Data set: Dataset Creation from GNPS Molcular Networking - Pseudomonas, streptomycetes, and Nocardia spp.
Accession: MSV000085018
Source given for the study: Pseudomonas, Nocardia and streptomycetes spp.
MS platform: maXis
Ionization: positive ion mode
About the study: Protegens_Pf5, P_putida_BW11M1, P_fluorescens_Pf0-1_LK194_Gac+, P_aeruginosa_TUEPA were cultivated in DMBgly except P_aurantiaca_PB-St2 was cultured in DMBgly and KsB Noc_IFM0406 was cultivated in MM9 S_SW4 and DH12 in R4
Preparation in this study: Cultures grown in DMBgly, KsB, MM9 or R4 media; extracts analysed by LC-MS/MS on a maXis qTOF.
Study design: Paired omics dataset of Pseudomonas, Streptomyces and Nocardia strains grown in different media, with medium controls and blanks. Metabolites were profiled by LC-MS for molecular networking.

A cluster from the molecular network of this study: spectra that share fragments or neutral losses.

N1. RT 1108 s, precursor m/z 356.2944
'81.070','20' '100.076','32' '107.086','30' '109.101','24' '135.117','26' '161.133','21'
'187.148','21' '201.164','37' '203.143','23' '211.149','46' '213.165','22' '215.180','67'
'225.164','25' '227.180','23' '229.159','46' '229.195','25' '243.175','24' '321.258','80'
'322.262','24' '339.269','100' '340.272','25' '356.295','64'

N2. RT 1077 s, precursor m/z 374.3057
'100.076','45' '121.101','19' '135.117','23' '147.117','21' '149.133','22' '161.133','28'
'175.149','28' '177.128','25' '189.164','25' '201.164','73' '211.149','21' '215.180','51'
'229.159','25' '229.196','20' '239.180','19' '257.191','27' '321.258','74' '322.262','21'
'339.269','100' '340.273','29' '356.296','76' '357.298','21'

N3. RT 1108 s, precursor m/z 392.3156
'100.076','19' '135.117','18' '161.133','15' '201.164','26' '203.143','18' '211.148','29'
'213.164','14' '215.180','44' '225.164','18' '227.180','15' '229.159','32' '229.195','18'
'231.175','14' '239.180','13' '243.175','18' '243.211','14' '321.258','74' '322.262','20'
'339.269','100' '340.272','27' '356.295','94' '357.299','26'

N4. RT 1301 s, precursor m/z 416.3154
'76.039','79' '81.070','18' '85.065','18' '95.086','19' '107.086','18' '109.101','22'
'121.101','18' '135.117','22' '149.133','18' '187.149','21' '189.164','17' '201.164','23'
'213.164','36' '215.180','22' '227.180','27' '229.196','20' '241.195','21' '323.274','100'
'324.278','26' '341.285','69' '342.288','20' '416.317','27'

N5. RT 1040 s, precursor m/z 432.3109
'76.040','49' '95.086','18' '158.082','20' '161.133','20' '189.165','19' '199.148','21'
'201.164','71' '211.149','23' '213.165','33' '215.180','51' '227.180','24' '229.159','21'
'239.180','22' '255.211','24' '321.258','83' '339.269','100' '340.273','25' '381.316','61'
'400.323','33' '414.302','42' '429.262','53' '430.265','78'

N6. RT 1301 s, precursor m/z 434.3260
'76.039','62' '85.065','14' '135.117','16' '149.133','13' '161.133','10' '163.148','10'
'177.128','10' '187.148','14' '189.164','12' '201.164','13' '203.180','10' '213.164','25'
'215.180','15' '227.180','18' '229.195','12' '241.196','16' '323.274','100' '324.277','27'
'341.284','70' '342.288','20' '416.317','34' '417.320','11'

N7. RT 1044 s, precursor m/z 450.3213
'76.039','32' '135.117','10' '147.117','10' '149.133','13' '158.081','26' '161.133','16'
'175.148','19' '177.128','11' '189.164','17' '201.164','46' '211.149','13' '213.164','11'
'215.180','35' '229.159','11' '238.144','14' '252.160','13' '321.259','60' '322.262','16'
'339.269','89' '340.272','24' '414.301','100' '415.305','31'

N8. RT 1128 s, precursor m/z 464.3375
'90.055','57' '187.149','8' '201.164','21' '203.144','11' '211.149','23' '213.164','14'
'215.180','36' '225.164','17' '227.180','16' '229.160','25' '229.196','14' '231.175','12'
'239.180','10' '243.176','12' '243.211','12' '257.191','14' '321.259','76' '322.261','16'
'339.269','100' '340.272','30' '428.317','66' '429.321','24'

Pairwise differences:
N6 = N4 +H2O (18.011)
N6 = N5 +H2 (2.015)
N7 = N5 +H2O (18.010)
N7 = N3 +C2H2O2 (58.006)
N8 = N7 +CH2 (14.016)
N3 = N2 +H2O (18.010)
N3 = N1 +H4O2 (36.021)

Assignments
N6: Peaks explained: 341.284 C24H37O+, 323.274 C24H35+, 76.039 C2H6NO2+. Level 3: C26H43NO4 | [M+H]+ | Glycolithocholic acid or isomer | CC(CCC(=O)NCC(=O)O)C1CCC2C3CCC4CC(O)CCC4(C)C3CCC12C
N4: Composition C26H42NO3+; not identified further. Likely class: Steroids and steroid derivatives. May be an in-source fragment of N6.
N5: Assigned ions: 414.302 C26H40NO3+, 339.269 C24H35O+, 321.258 C24H33+, 215.180 C16H23+, 201.164 C15H21+, 76.040 C2H6NO2+. [M+H-H2O]+ of C26H43NO5: Glycoursodeoxycholic acid, CC(CCC(=O)NCC(=O)O)C1CCC2C3C(O)CC4CC(O)CCC4(C)C3CCC12C, or an isomer much like it. Likely class: Steroids and steroid derivatives.
N7: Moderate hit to Glycoursodeoxycholic acid, CC(CCC(=O)NCC(=O)O)C1CCC2C3C(O)CC4CC(O)CCC4(C)C3CCC12C; C26H43NO5 as [M+H]+. The formula is firmer than the structure. Alternative with the same formula: glycodeoxycholic acid (CC(CCC(=O)NCC(=O)O)C1CCC2C3CCC4CC(O)CCC4(C)C3CC(O)C12C). Belongs to Lipids and lipid-like molecules > Steroids and steroid derivatives.
N3: Main product ions: 356.295 C24H38NO+, 339.269 C24H35O+, 321.258 C24H33+. Composition C24H42NO3+; not identified further. Likely class: Steroids and steroid derivatives.
N8: Peaks explained: 428.317 C27H42NO3+, 339.269 C24H35O+, 321.259 C24H33+, 229.160 C16H21O+, 215.180 C16H23+, 90.055 C3H8NO2+. Putatively Ala-DCA (C27H45NO5, [M+H]+): CC(NC(=O)CCC(C)C1CCC2C3CCC4CC(O)CCC4(C)C3CC(O)C12C)C(=O)O Alternative with the same formula: CC(CCC(=O)N(C)CC(=O)O)C1CCC2C3CCC4CC(O)CCC4(C)C3CC(O)C12C.
N2: Main product ions: 356.296 C24H38NO+, 339.269 C24H35O+, 321.258 C24H33+, 201.164 C15H21+. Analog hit: glycodeoxycholic acid | CC(CCC(=O)NCC(=O)O)C1CCC2C3CCC4CC(O)CCC4(C)C3CC(O)C12C | [M+H-H2O]+ | delta -58.0055 | -C2H2O2. Ion formula C24H40NO2+. Treat the relationship as a lead only.
N1: Composition C24H38NO+; not identified further. Likely class: Steroids and steroid derivatives. Possibly an in-source product of N3.
